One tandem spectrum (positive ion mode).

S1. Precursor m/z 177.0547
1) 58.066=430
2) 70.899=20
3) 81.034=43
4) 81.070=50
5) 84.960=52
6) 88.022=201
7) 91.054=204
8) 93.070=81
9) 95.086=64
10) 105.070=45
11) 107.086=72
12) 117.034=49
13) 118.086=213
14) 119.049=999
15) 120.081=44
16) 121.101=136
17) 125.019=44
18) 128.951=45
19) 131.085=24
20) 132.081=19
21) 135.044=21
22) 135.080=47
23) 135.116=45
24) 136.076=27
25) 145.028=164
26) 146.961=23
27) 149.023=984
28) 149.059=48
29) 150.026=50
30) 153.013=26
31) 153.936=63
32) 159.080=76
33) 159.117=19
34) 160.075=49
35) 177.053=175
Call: The ion is C10H9O3+. Observed at 372 s.

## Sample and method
Mass spectrometer: Q Exactive
Method: C18 positive ESI Q Exactive Plus
Run type: standard
Dataset: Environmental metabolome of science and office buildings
